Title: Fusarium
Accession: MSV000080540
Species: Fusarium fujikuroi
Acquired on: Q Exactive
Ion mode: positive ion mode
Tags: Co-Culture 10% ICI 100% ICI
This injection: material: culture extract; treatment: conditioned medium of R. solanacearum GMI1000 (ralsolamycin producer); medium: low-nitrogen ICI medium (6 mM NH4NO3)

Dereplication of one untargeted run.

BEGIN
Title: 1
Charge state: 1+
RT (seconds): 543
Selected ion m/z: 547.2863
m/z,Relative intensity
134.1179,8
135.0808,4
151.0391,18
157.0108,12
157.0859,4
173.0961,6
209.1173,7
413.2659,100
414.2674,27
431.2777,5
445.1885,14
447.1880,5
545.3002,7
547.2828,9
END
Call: C28H44NaO9+; most likely C28H44O9 as [M+Na]+. No structure assigned. Likely class: Steroids and steroid derivatives.
Chance of each structure for C28H44O9 [M+Na]+: CC(=O)OCOC(=O)OC1CCC2(C)C(C1)CC(O)C1C2CC(O)C2(C)C(C(C)CCC(=O)O)CCC12 (8%) | CC(CCC(=O)OC(CC(=O)O)C(=O)O)C1CCC2C3C(O)CC4CC(O)CCC4(C)C3CC(O)C12C (in silico) (3%) | other (89%)
Fragment ions: 135.0808 = C9H11O+ | 151.0391 = C8H7O3+ | 157.0108 = C4H6NaO5+ | 157.0859 = C8H13O3+ | 173.0961 = C12H13O+ | 209.1173 = C12H17O3+ | 413.2659 = C24H38NaO4+ | 431.2777 = C24H40NaO5+ | 547.2828 = C28H44NaO9+ (precursor)

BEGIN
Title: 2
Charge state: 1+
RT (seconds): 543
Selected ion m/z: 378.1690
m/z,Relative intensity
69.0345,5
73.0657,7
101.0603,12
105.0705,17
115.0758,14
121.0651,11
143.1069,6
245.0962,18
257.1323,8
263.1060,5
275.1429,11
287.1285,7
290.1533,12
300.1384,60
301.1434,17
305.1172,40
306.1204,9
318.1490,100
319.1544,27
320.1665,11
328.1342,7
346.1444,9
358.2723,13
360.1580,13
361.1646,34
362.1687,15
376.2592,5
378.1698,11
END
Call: Ion formula C23H24NO4+; adduct and structure open. Another ion of the same compound would help confirm this.
Fragment ions: 69.0345 = C4H5O+ | 73.0657 = C4H9O+ | 101.0603 = C5H9O2+ | 105.0705 = C8H9+ | 115.0758 = C6H11O2+ | 121.0651 = C8H9O+ | 143.1069 = C8H15O2+ | 245.0962 = C18H13O+ | 257.1323 = C20H17+ | 275.1429 = C20H19O+ | 287.1285 = C17H19O4+ (loss of C6H5N) | 290.1533 = C20H20NO+ (loss of C3H4O3) | 300.1384 = C21H18NO+ (loss of C2H6O3) | 305.1172 = C20H17O3+ (loss of C3H7NO) | 318.1490 = C21H20NO2+ (loss of C2H4O2) | 320.1665 = C21H22NO2+ (loss of C2H2O2) | 328.1342 = C22H18NO2+ (loss of CH6O2) | 346.1444 = C22H20NO3+ (loss of CH4O) | 378.1698 = C23H24NO4+ (precursor)

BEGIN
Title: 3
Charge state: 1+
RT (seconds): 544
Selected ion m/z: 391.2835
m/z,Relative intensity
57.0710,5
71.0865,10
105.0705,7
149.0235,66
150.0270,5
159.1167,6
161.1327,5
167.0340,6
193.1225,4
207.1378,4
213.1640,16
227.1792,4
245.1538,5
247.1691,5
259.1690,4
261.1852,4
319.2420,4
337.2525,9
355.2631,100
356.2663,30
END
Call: Ion formula C24H39O4+; adduct and structure open.
Fragment ions: 57.0710 = C4H9+ | 71.0865 = C5H11+ | 105.0705 = C8H9+ | 149.0235 = C8H5O3+ | 159.1167 = C12H15+ | 161.1327 = C12H17+ | 167.0340 = C8H7O4+ | 193.1225 = C12H17O2+ | 207.1378 = C13H19O2+ | 213.1640 = C16H21+ | 227.1792 = C17H23+ | 245.1538 = C16H21O2+ | 247.1691 = C16H23O2+ | 259.1690 = C17H23O2+ | 261.1852 = C17H25O2+ | 319.2420 = C24H31+ (loss of H8O4) | 337.2525 = C24H33O+ (loss of 3 H2O) | 355.2631 = C24H35O2+ (loss of 2 H2O)

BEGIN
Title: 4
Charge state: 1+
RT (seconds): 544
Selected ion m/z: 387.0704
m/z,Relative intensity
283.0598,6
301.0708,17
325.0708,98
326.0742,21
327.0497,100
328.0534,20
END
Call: C19H15O9+; most likely C19H14O9 as [M+H]+. No structure assigned.
Chance of each structure for C19H14O9 [M+H]+: Stictic acid, COc1cc(C)c2c(c1C=O)Oc1c(c(C)c(O)c3c1C(O)OC3=O)OC2=O (12%) | other (88%)
Fragment ions: 283.0598 = C16H11O5+ | 301.0708 = C16H13O6+ (loss of C3H2O3) | 325.0708 = C18H13O6+ (loss of CH2O3) | 327.0497 = C17H11O7+ (loss of C2H4O2)

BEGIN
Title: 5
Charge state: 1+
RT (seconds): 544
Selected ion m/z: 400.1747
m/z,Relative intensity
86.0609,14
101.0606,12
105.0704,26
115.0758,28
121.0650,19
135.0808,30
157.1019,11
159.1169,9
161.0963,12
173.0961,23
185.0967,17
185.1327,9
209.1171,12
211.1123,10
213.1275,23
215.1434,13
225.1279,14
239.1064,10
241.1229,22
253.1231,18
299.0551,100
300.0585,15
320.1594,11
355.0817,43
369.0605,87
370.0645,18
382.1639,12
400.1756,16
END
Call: Ion formula C22H26NO6+; adduct and structure open.
Fragment ions: 86.0609 = C4H8NO+ | 101.0606 = C5H9O2+ | 105.0704 = C8H9+ | 115.0758 = C6H11O2+ | 121.0650 = C8H9O+ | 135.0808 = C9H11O+ | 157.1019 = C12H13+ | 159.1169 = C12H15+ | 161.0963 = C11H13O+ | 173.0961 = C12H13O+ | 185.0967 = C13H13O+ | 185.1327 = C14H17+ | 209.1171 = C12H17O3+ | 211.1123 = C15H15O+ | 213.1275 = C15H17O+ | 215.1434 = C15H19O+ | 225.1279 = C16H17O+ | 239.1064 = C16H15O2+ | 241.1229 = C16H17O2+ | 253.1231 = C17H17O2+ | 299.0551 = C16H11O6+ | 400.1756 = C22H26NO6+ (precursor)

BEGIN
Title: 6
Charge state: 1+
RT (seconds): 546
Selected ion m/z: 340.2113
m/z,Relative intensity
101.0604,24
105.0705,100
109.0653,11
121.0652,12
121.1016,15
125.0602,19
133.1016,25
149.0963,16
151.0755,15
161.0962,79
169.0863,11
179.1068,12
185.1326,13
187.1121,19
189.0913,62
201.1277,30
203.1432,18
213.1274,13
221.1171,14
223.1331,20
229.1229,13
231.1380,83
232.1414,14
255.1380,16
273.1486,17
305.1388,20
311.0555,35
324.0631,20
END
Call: C18H30NO5+; most likely C18H26O5 as [M+NH4]+. No structure assigned.
Fragment ions: 101.0604 = C5H9O2+ | 105.0705 = C8H9+ | 109.0653 = C7H9O+ | 121.0652 = C8H9O+ | 121.1016 = C9H13+ | 125.0602 = C7H9O2+ | 133.1016 = C10H13+ | 149.0963 = C10H13O+ | 151.0755 = C9H11O2+ | 161.0962 = C11H13O+ | 169.0863 = C9H13O3+ | 179.1068 = C11H15O2+ | 185.1326 = C14H17+ | 187.1121 = C13H15O+ | 203.1432 = C14H19O+ | 213.1274 = C15H17O+ | 221.1171 = C13H17O3+ | 223.1331 = C13H19O3+ | 229.1229 = C15H17O2+ | 231.1380 = C15H19O2+ | 255.1380 = C17H19O2+ (loss of CH11NO3) | 273.1486 = C17H21O3+ (loss of CH9NO2)

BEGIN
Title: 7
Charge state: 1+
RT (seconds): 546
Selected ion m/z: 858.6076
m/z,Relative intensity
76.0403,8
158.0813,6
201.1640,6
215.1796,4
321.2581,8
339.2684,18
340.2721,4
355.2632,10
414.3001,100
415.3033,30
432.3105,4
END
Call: Ion formula C50H84NO10+; adduct and structure open. Another ion of the same compound would help confirm this.
Fragment ions: 76.0403 = C2H6NO2+ | 158.0813 = C7H12NO3+ | 201.1640 = C15H21+ | 215.1796 = C16H23+ | 321.2581 = C24H33+ | 339.2684 = C24H35O+ | 355.2632 = C24H35O2+ | 414.3001 = C26H40NO3+ | 432.3105 = C26H42NO4+

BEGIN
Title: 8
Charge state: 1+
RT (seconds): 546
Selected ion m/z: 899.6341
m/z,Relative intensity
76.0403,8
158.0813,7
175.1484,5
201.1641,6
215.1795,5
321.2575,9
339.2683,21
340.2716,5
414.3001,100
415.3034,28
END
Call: Ion formula C52H87N2O10+; adduct and structure open.
Chance of each structure for C26H43NO5 [2M+H]+: Glycoursodeoxycholic acid, CC(CCC(=O)NCC(=O)O)C1CCC2C3C(O)CC4CC(O)CCC4(C)C3CCC12C (30%) | glycodeoxycholic acid, CC(CCC(=O)NCC(=O)O)C1CCC2C3CCC4CC(O)CCC4(C)C3CC(O)C12C (6%) | Glycohyodeoxycholic acid, CC(CCC(=O)NCC(=O)O)C1CCC2C3CC(O)C4CC(O)CCC4(C)C3CCC12C (5%) | other (59%)
Fragment ions: 76.0403 = C2H6NO2+ | 158.0813 = C7H12NO3+ | 175.1484 = C13H19+ | 201.1641 = C15H21+ | 215.1795 = C16H23+ | 321.2575 = C24H33+ | 339.2683 = C24H35O+ | 414.3001 = C26H40NO3+

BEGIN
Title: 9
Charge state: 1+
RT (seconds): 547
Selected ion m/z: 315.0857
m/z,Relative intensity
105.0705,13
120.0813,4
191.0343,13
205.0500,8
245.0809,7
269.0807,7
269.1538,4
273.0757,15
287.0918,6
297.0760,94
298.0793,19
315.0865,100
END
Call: Ion formula C17H15O6+; adduct and structure open.
Fragment ions: 105.0705 = C8H9+ | 191.0343 = C10H7O4+ | 205.0500 = C11H9O4+ | 245.0809 = C14H13O4+ (loss of C3H2O2) | 269.0807 = C16H13O4+ (loss of CH2O2) | 273.0757 = C15H13O5+ (loss of C2H2O) | 287.0918 = C16H15O5+ (loss of CO) | 297.0760 = C17H13O5+ (loss of H2O) | 315.0865 = C17H15O6+ (precursor)

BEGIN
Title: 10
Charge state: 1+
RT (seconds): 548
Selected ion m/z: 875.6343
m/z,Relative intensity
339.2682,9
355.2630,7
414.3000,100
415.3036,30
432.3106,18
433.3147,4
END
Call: Ion formula C50H87N2O10+; adduct and structure open. Another ion of the same compound would help confirm this.
Fragment ions: 339.2682 = C24H35O+ | 355.2630 = C24H35O2+ | 414.3000 = C26H40NO3+ | 432.3106 = C26H42NO4+

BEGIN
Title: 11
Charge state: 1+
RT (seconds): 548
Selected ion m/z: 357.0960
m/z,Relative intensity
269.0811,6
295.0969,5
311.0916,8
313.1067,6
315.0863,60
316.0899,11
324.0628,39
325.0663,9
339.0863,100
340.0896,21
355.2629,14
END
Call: C19H17O7+; most likely C19H16O7 as [M+H]+. No structure assigned.
Fragment ions: 269.0811 = C16H13O4+ (loss of C3H4O3) | 295.0969 = C18H15O4+ (loss of CH2O3) | 311.0916 = C18H15O5+ (loss of CH2O2) | 313.1067 = C18H17O5+ (loss of CO2) | 315.0863 = C17H15O6+ (loss of C2H2O) | 324.0628 = C18H12O6+• | 339.0863 = C19H15O6+ (loss of H2O)

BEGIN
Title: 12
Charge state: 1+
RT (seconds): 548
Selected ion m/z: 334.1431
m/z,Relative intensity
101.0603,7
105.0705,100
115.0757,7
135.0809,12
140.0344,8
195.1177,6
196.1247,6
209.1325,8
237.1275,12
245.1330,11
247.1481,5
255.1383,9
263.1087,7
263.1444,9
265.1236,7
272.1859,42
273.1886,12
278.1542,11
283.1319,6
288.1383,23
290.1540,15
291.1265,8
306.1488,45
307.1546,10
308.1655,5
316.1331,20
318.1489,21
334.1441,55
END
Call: Ion formula C21H20NO3+; adduct and structure open.
Fragment ions: 101.0603 = C5H9O2+ | 105.0705 = C8H9+ | 115.0757 = C6H11O2+ | 135.0809 = C9H11O+ | 140.0344 = C6H6NO3+ | 195.1177 = C15H15+ | 209.1325 = C16H17+ | 237.1275 = C17H17O+ (loss of C4H3NO2) | 245.1330 = C19H17+ (loss of C2H3NO3) | 247.1481 = C19H19+ (loss of C2HNO3) | 263.1087 = C18H15O2+ (loss of C3H5NO) | 263.1444 = C19H19O+ (loss of C2HNO2) | 265.1236 = C18H17O2+ (loss of C3H3NO) | 278.1542 = C19H20NO+ (loss of C2O2) | 288.1383 = C20H18NO+ (loss of CH2O2) | 290.1540 = C20H20NO+ (loss of CO2) | 306.1488 = C20H20NO2+ (loss of CO) | 316.1331 = C21H18NO2+ (loss of H2O) | 334.1441 = C21H20NO3+ (precursor)

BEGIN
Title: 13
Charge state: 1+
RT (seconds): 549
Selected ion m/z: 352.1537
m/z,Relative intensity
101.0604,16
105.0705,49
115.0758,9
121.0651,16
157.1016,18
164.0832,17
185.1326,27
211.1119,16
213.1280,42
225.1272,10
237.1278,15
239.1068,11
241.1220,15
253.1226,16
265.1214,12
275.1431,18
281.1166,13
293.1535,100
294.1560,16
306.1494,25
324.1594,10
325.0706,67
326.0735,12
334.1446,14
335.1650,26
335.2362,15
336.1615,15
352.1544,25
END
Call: Ion formula C21H22NO4+; adduct and structure open.
Fragment ions: 101.0604 = C5H9O2+ | 105.0705 = C8H9+ | 115.0758 = C6H11O2+ | 121.0651 = C8H9O+ | 157.1016 = C12H13+ | 164.0832 = C10H12O2+• | 185.1326 = C14H17+ | 211.1119 = C15H15O+ | 213.1280 = C15H17O+ | 225.1272 = C16H17O+ | 237.1278 = C17H17O+ | 239.1068 = C16H15O2+ | 241.1220 = C16H17O2+ | 253.1226 = C17H17O2+ (loss of C4H5NO2) | 275.1431 = C20H19O+ (loss of CH3NO3) | 293.1535 = C20H21O2+ (loss of CHNO2) | 306.1494 = C20H20NO2+ (loss of CH2O2) | 324.1594 = C20H22NO3+ (loss of CO) | 334.1446 = C21H20NO3+ (loss of H2O) | 352.1544 = C21H22NO4+ (precursor)

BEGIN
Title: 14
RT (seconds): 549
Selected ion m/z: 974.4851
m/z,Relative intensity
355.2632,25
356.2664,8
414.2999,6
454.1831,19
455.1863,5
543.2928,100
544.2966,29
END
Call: No confident match or formula.

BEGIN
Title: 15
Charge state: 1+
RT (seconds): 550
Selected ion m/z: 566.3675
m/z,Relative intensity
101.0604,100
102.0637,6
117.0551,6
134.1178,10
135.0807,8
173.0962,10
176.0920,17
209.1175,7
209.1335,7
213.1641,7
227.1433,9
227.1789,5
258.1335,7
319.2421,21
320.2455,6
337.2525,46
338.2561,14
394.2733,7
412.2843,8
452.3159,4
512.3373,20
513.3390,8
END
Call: C31H52NO8+; most likely C31H51NO8 as [M+H]+. No structure assigned. Likely class: Steroids and steroid derivatives.
Fragment ions: 101.0604 = C5H9O2+ | 117.0551 = C5H9O3+ | 134.1178 = C6H16NO2+ | 135.0807 = C9H11O+ | 173.0962 = C12H13O+ | 176.0920 = C7H14NO4+ | 209.1175 = C12H17O3+ | 209.1335 = C16H17+ | 213.1641 = C16H21+ | 227.1433 = C16H19O+ | 258.1335 = C12H20NO5+ | 452.3159 = C29H42NO3+ | 512.3373 = C31H46NO5+ (loss of 3 H2O)

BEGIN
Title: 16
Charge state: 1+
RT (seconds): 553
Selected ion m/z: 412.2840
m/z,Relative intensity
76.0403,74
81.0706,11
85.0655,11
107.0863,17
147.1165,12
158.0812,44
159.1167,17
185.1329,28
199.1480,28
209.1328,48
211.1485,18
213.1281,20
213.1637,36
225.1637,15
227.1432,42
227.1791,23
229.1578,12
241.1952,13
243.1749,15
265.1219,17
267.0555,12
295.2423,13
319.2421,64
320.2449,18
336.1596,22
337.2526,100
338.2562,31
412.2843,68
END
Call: Ion formula C26H38NO3+; adduct and structure open. Likely class: Steroids and steroid derivatives. Possibly formed in the source.
Fragment ions: 76.0403 = C2H6NO2+ | 81.0706 = C6H9+ | 85.0655 = C5H9O+ | 107.0863 = C8H11+ | 147.1165 = C11H15+ | 158.0812 = C7H12NO3+ | 159.1167 = C12H15+ | 185.1329 = C14H17+ | 199.1480 = C15H19+ | 209.1328 = C16H17+ | 211.1485 = C16H19+ | 213.1281 = C15H17O+ | 213.1637 = C16H21+ | 225.1637 = C17H21+ | 227.1432 = C16H19O+ | 227.1791 = C17H23+ | 241.1952 = C18H25+ | 243.1749 = C17H23O+ | 295.2423 = C22H31+ | 319.2421 = C24H31+ (loss of C2H7NO3) | 337.2526 = C24H33O+ (loss of C2H5NO2) | 412.2843 = C26H38NO3+ (precursor)

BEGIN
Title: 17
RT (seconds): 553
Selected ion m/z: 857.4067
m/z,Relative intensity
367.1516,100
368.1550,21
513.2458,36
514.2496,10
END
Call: Unassigned.

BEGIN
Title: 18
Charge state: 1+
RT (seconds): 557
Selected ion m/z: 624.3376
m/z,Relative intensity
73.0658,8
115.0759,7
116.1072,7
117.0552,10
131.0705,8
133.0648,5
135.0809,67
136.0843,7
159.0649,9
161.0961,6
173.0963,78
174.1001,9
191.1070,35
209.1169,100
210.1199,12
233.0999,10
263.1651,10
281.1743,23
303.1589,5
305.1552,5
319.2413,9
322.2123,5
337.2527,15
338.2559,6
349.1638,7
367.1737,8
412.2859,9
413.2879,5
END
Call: C32H50NO11+; most likely C32H46O11 as [M+NH4]+. No structure assigned. Likely class: Benzene and substituted derivatives.
Fragment ions: 73.0658 = C4H9O+ | 115.0759 = C6H11O2+ | 117.0552 = C5H9O3+ | 131.0705 = C6H11O3+ | 133.0648 = C9H9O+ | 135.0809 = C9H11O+ | 159.0649 = C7H11O4+ | 161.0961 = C11H13O+ | 173.0963 = C12H13O+ | 191.1070 = C12H15O2+ | 209.1169 = C12H17O3+ | 263.1651 = C16H23O3+ | 281.1743 = C16H25O4+ | 303.1589 = C18H23O4+ | 305.1552 = C21H21O2+ | 319.2413 = C24H31+ | 337.2527 = C24H33O+ | 349.1638 = C19H25O6+ | 412.2859 = C26H38NO3+

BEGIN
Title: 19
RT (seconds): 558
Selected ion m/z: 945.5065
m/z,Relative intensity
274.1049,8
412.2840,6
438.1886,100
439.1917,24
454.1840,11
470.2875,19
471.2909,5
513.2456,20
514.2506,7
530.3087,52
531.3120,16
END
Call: Unassigned.

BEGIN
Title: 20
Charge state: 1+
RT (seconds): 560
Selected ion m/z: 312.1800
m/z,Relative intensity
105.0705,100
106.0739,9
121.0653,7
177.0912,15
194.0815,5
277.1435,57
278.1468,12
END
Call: C16H26NO5+; most likely C16H22O5 as [M+NH4]+. No structure assigned.
Fragment ions: 105.0705 = C8H9+ | 121.0653 = C8H9O+ | 177.0912 = C11H13O2+ | 194.0815 = C10H12NO3+ | 277.1435 = C16H21O4+ (loss of H2O + NH3)

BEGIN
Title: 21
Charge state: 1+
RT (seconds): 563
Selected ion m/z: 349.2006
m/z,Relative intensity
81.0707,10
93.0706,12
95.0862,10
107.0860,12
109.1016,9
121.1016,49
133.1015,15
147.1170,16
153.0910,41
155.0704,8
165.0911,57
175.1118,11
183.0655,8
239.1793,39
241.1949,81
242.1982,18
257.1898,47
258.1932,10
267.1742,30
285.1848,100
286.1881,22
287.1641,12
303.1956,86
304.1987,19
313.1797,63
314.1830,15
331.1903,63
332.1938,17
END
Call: Ion formula C20H29O5+; adduct and structure open.
Fragment ions: 81.0707 = C6H9+ | 93.0706 = C7H9+ | 95.0862 = C7H11+ | 107.0860 = C8H11+ | 109.1016 = C8H13+ | 121.1016 = C9H13+ | 133.1015 = C10H13+ | 147.1170 = C11H15+ | 153.0910 = C9H13O2+ | 155.0704 = C8H11O3+ | 165.0911 = C10H13O2+ | 175.1118 = C12H15O+ | 183.0655 = C9H11O4+ | 239.1793 = C18H23+ | 241.1949 = C18H25+ | 257.1898 = C18H25O+ (loss of C2H4O4) | 267.1742 = C19H23O+ (loss of CH6O4) | 285.1848 = C19H25O2+ (loss of CH2O2 + H2O) | 287.1641 = C18H23O3+ (loss of C2H6O2) | 303.1956 = C19H27O3+ (loss of CH2O2) | 313.1797 = C20H25O3+ (loss of 2 H2O) | 331.1903 = C20H27O4+ (loss of H2O)

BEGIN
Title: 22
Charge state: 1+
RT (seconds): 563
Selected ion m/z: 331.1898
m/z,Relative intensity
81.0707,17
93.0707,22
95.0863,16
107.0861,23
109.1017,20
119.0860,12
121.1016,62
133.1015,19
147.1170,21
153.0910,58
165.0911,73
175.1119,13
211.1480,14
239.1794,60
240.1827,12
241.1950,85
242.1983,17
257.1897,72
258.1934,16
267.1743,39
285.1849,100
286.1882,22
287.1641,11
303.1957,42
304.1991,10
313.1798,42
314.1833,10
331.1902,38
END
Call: Ion formula C20H27O4+; adduct and structure open.
Fragment ions: 81.0707 = C6H9+ | 93.0707 = C7H9+ | 95.0863 = C7H11+ | 107.0861 = C8H11+ | 109.1017 = C8H13+ | 119.0860 = C9H11+ | 121.1016 = C9H13+ | 133.1015 = C10H13+ | 147.1170 = C11H15+ | 153.0910 = C9H13O2+ | 165.0911 = C10H13O2+ | 175.1119 = C12H15O+ | 211.1480 = C16H19+ | 239.1794 = C18H23+ (loss of C2H4O4) | 241.1950 = C18H25+ (loss of C2H2O4) | 257.1897 = C18H25O+ (loss of C2H2O3) | 267.1743 = C19H23O+ (loss of CH2O2 + H2O) | 285.1849 = C19H25O2+ (loss of CH2O2) | 287.1641 = C18H23O3+ (loss of C2H4O) | 303.1957 = C19H27O3+ (loss of CO) | 313.1798 = C20H25O3+ (loss of H2O) | 331.1902 = C20H27O4+ (precursor)
